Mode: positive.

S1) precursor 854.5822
strong at m/z 71.0856 [C5H11+] 85.1012 [C6H13+] 87.0441 [C4H7O2+] 89.0597 [C4H9O2+] 133.0860 [C6H13O3+] 177.1123 [C8H17O4+] 247.2057 [C17H27O+] 291.2318 [C19H31O2+] 392.0665 [C10H18NO15+] 448.1290 [C14H26NO15+] 460.1292 [C15H26NO15+].
weak at m/z 73.0649 [C4H9O+] 121.0648 [C8H9O+] 130.0864 131.0704 [C6H11O3+] 147.0804 [C10H11O+] 154.0499 [C7H8NO3+] 165.0911 [C10H13O2+] 175.0967 [C8H15O4+] 210.1125 [C11H16NO3+] 335.2583 [C21H35O3+] 431.0899 445.1056 449.1323 461.1346 641.2904 657.2341 854.5826 [precursor].
Identity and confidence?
The ion is C43H84NO15+. Retention 418 s.

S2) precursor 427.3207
strong at m/z 57.0702 [C4H9+] 69.0700 [C5H9+] 81.0699 [C6H9+] 83.0855 [C6H11+] 409.3120 427.3214 [precursor].
weak at m/z 55.0546 [C4H7+] 67.0544 [C5H7+] 93.0699 [C7H9+] 95.0855 [C7H11+] 105.0699 [C8H9+] 107.0855 [C8H11+] 109.0649 [C7H9O+] 109.1012 [C8H13+] 119.0856 [C9H11+] 121.0648 [C8H9O+] 121.1012 [C9H13+] 123.1168 [C9H15+] 125.1325 131.0855 [C10H11+] 133.1012 [C10H13+] 135.1168 [C10H15+] 137.0961 [C9H13O+] 145.1012 [C11H13+] 147.0804 147.1169 [C11H15+] 149.0961 [C10H13O+] 157.1012 [C12H13+] 159.0804 159.1168 [C12H15+] 161.0961 [C11H13O+] 165.0910 175.1118 [C12H15O+] 267.1742 285.1849 303.1948.
Identity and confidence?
Level 3: related to the [M+H-H2O]+ ion of enoxolone, CC1(C(=O)O)CCC2(C)CCC3(C)C(=CC(=O)C4C5(C)CCC(O)C(C)(C)C5CCC43C)C2C1, with -C2H2 (-26.0157 Da). That gives C28H43O3+. The link is tentative. Retention 438 s.

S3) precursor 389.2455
strong at m/z 109.1012 [C8H13+] 389.2436 [precursor].
weak at m/z 55.0544 [C4H7+] 67.0544 [C5H7+] 69.0700 [C5H9+] 71.0856 [C5H11+] 81.0699 [C6H9+] 83.0854 [C6H11+] 91.0540 [C7H7+] 93.0699 [C7H9+] 95.0856 [C7H11+] 105.0697 [C8H9+] 107.0855 [C8H11+] 119.0853 [C9H11+] 121.1013 [C9H13+] 123.0436 [C7H7O2+] 123.1169 [C9H15+] 131.0856 [C10H11+] 133.1010 [C10H13+] 145.1015 [C11H13+] 147.1168 [C11H15+] 159.1177 [C12H15+] 173.1321 [C13H17+] 187.1484 [C14H19+] 189.1634 [C14H21+] 192.1023 197.0448 199.1489 [C15H19+] 214.1068 311.1997 [C21H27O2+] 329.2114 342.2070 343.2088 349.2506 370.2817 371.2847.
What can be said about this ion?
The ion is C25H34NaO2+. This ion alone may not settle the call. Retention 452 s.

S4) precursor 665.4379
strong at m/z 525.3917 [C32H54NaO4+] 665.4383 [precursor].
weak at m/z 451.1163 526.3950 595.2466 623.2768.
Best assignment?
The ion is C39H62NaO7+. This ion alone may not settle the call. Retention 489 s.

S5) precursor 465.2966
strong at m/z 465.2972 [precursor].
weak at m/z 55.0546 [C4H7+] 57.0702 [C4H9+] 67.0542 [C5H7+] 69.0700 [C5H9+] 81.0700 [C6H9+] 83.0856 [C6H11+] 93.0699 [C7H9+] 95.0855 [C7H11+] 107.0855 [C8H11+] 109.1011 [C8H13+] 121.0648 [C8H9O+] 121.1012 [C9H13+] 123.0417 [C5H8NaO2+] 123.1168 [C9H15+] 125.1328 [C9H17+] 149.0961 [C10H13O+] 150.0650 171.1379 [C10H19O2+] 189.0913 [C12H13O2+] 203.1072 [C13H15O2+] 213.1274 [C15H17O+] 229.1220 [C15H17O2+] 231.1377 [C15H19O2+] 241.1591 [C17H21O+] 283.1697 [C19H23O2+] 301.1797 [C19H25O3+] 337.2159 [C23H29O2+] 338.2206 339.2276 355.2247 [C21H32NaO3+] 356.2289 365.2827 [C24H38NaO+] 407.2940 [C28H39O2+] 425.3050 [C28H41O3+] 447.2888 [C28H40NaO3+].
What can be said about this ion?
C28H42NaO4+; most likely C28H42O4 as [M+Na]+. No structure assigned. Retention 498 s.

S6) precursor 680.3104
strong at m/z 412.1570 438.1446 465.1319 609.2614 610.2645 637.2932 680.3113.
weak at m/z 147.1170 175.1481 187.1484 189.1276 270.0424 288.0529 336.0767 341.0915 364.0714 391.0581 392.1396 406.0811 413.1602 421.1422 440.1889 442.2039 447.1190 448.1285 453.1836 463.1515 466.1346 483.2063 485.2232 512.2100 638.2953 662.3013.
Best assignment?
Not annotated. Retention 542 s.

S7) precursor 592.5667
strong at m/z 62.0603 [C2H8NO+] 308.2949 [C20H38NO+] 326.3055 [C20H40NO2+].
weak at m/z 282.2794 [C18H36NO+] 309.3011 310.3107 [C20H40NO+].
Identity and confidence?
The ion is C38H74NO3+. Class: Fatty Acyls. Retention 664 s.
Possible structures for C38H73NO3 [M+H]+ (probability): N-(2-hydroxyethyl)-N-[(Z)-octadec-9-enoyl]octadecanamide, CCCCCCCCC=CCCCCCCCC(=O)N(CCO)C(=O)CCCCCCCCCCCCCCCCC (0.41); 2-[[(Z)-octadec-9-enoyl]amino]ethyl octadecanoate, CCCCCCCCC=CCCCCCCCC(=O)NCCOC(=O)CCCCCCCCCCCCCCCCC (0.30); something else (0.29)

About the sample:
Species: Alternaria
Acquired on: Q Exactive
Extract: ethyl acetate
Material: fungal culture extract
Time: 3 weeks
Method: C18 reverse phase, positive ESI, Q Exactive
Title: Chemical and Genetic Fungal Diversity
